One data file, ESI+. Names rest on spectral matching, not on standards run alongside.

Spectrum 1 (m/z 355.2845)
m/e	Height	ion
263.2355	1.00	C18H31O+ (C3H8O3 lost)
245.2262	0.90	C18H29+ (C3H10O4 lost)
337.2730	0.44	C21H37O3+ (H2O lost)
121.1013	0.22	C9H13+
95.0850	0.22	C7H11+
264.2374	0.19
137.1336	0.19
81.0687	0.18
163.1481	0.15	C12H19+ (C9H20O4 lost)
161.1340	0.13
355.2881	0.12	C21H39O4+ (precursor)
124.1187	0.10
123.1152	0.10
147.1162	0.10	C11H15+
79.0535	0.09	C6H7+
97.0652	0.09	C6H9O+
133.1010	0.09	C10H13+
353.1625	0.09
C21H38O4, [M+H]+: MG 18:2 or an isomer (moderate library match). Compound class: monoacylglycerol. Retention 527 s.

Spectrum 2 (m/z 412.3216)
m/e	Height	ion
412.3222	1.00	C27H42NO2+ (precursor)
121.0649	0.51	C8H9O+
152.1083	0.43
150.0906	0.14	C9H12NO+
119.0854	0.06	C9H11+
103.0575	0.04
122.0678	0.04
243.2126	0.04
261.2250	0.04
410.2880	0.04
401.0978	0.03
81.0726	0.03
131.0880	0.03
382.2268	0.03
344.2577	0.03	C22H34NO2+ (C5H8 lost)
314.7124	0.03
315.2149	0.03
391.2201	0.03
Ion formula C27H42NO2+; adduct and structure open. Confidence 0.99. Retention 548 s.

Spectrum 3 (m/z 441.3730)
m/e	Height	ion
423.3631	1.00	C30H47O+ (H2O lost)
441.3722	0.65	C30H49O2+ (precursor)
405.3513	0.40	C30H45+ (2 H2O lost)
424.3679	0.26
219.1756	0.20
161.1283	0.19
175.1522	0.17
133.1021	0.17	C10H13+
269.2238	0.15
327.2704	0.13
149.1316	0.13	C11H17+
157.0984	0.13
231.2087	0.13
405.3034	0.12
220.1747	0.11
227.1767	0.11
109.1002	0.11	C8H13+
119.0853	0.11	C9H11+
Ion formula C30H49O2+; adduct and structure open. Confidence 0.99. Retention 586 s.
Possible structures (probability): 10% Protopanaxatriol, CC(C)=CCCC(C)(O)C1CCC2(C)C1C(O)CC1C3(C)CCC(O)C(C)(C)C3C(O)CC12C as [M+H-2H2O]+ | 8% Kulinone, CC(C)=CCCC(C)C1C(O)CC2(C)C3=CCC4C(C)(C)C(=O)CCC4(C)C3CCC12C as [M+H]+ | 6% 24-hydroxycycloart-25-en-3-one, C=C(C)C(O)CCC(C)C1CCC2(C)C3CCC4C(C)(C)C(=O)CCC45CC35CCC12C as [M+H]+ | 76% none of these

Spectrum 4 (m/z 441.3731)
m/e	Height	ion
423.3606	1.00	C30H47O+ (H2O lost)
441.3745	0.61	C30H49O2+ (precursor)
405.3509	0.49	C30H45+ (2 H2O lost)
424.3688	0.39	C30H48O+•
149.1319	0.38	C11H17+
95.0852	0.30	C7H11+
205.1962	0.25
406.3552	0.25
173.1317	0.23	C13H17+
135.1177	0.23	C10H15+
189.1619	0.21
235.1712	0.20
109.0991	0.19
159.1167	0.18	C12H15+
231.2115	0.18	C17H27+
81.0702	0.16	C6H9+
133.1010	0.16	C10H13+
219.1746	0.15	C15H23O+
Ion formula C30H49O2+; adduct and structure open. Confidence 1.00. Retention 587 s.

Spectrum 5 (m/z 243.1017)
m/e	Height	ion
243.1010	1.00	C15H15O3+ (precursor)
189.0548	0.60	C11H9O3+ (C4H6 lost)
131.0483	0.34	C9H7O+ (C6H8O2 lost)
187.0374	0.23
201.0556	0.19	C12H9O3+ (C3H6 lost)
159.0431	0.11	C10H7O2+ (C5H8O lost)
175.0383	0.09	C10H7O3+ (C5H8 lost)
145.0684	0.09
141.0674	0.08
213.0556	0.08	C13H9O3+ (C2H6 lost)
155.0826	0.07
185.0583	0.06
214.0595	0.06
128.0605	0.05
199.0777	0.05
199.0380	0.04	C12H7O3+ (C3H8 lost)
180.0211	0.04
215.0704	0.04	C13H11O3+ (C2H4 lost)
Ion formula C15H15O3+; adduct and structure open. Likely class: Coumarins and derivatives. Confidence 1.00. Retention 585 s.

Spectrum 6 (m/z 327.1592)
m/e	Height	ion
327.1583	1.00	C20H23O4+ (precursor)
271.0969	0.37	C16H15O4+ (C4H8 lost)
239.0713	0.24	C15H11O3+ (C5H12O lost)
297.1159	0.22
285.1178	0.15
213.0538	0.14	C13H9O3+ (C7H14O lost)
241.0493	0.14	C14H9O4+ (C6H14 lost)
211.0757	0.08	C14H11O2+ (C6H12O2 lost)
259.0941	0.07
183.0819	0.07
217.0483	0.05
298.1302	0.05
253.0874	0.05
225.0883	0.04
239.0467	0.04
107.0864	0.04	C8H11+
209.0593	0.04	C14H9O2+ (C6H14O2 lost)
181.0989	0.04
C20H23O4+; most likely C20H22O4 as [M+H]+. No structure assigned. Confidence 0.91. Retention 533 s.
Possible structures for C20H22O4 [M+H]+ (probability): 32% Dentatin, C=CC(C)(C)c1c2c(c(OC)c3ccc(=O)oc13)C=CC(C)(C)O2 | 7% Pulverochromenol, CC(C)=CCc1c2c(cc3c(=O)cc(CO)oc13)C=CC(C)(C)O2 | 5% C=CCc1cc(OC)c(O)c(-c2cc(CC=C)c(O)c(OC)c2)c1 | 3% C=CCc1cc(O)c(-c2c(O)cc(CC=C)cc2OC)c(OC)c1 | 53% none of these

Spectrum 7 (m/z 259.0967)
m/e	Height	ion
259.0970	1.00	C15H15O4+ (precursor)
229.0493	0.21	C13H9O4+ (C2H6 lost)
205.0495	0.08	C11H9O4+ (C4H6 lost)
227.0697	0.07	C14H11O3+ (CH4O lost)
217.0501	0.05	C12H9O4+ (C3H6 lost)
244.0733	0.04	C14H12O4+•
201.0554	0.04	C12H9O3+ (C3H6O lost)
189.0547	0.03	C11H9O3+ (C4H6O lost)
213.0547	0.03	C13H9O3+ (C2H6O lost)
243.0667	0.03
202.0286	0.02
203.0347	0.02	C11H7O4+ (C4H8 lost)
230.0515	0.02
177.0551	0.02	C10H9O3+ (C5H6O lost)
217.0877	0.02
231.0661	0.02	C13H11O4+ (C2H4 lost)
215.0699	0.01	C13H11O3+ (C2H4O lost)
202.0885	0.01
Ion formula C15H15O4+; adduct and structure open. Likely class: Coumarins and derivatives. Confidence 1.00. Retention 565 s.

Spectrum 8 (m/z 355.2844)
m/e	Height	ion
263.2369	1.00	C18H31O+ (C3H8O3 lost)
245.2267	0.52	C18H29+ (C3H10O4 lost)
81.0690	0.39	C6H9+
355.2845	0.34	C21H39O4+ (precursor)
109.1020	0.24	C8H13+
95.0848	0.22	C7H11+
123.1176	0.21	C9H15+
163.1497	0.19
337.2728	0.18	C21H37O3+ (H2O lost)
246.2295	0.15
155.1464	0.13
147.1174	0.11	C11H15+
105.0691	0.11	C8H9+
133.1042	0.10
107.0853	0.10	C8H11+
93.0682	0.09
151.1485	0.09	C11H19+
264.2403	0.09
[M+H]+ of C21H38O4. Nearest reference: MG 18:2; the fit is partial. Belongs to monoacylglycerol. Retention 526 s.

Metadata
Organism: Citrus sinensis
Acquired on: maXis 4G
Preparation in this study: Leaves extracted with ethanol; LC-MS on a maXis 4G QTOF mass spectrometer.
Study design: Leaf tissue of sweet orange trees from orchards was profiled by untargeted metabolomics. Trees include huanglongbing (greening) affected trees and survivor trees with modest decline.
Material: leaf
Method: maXis 4G LC-MS
Extract: ethanol
Data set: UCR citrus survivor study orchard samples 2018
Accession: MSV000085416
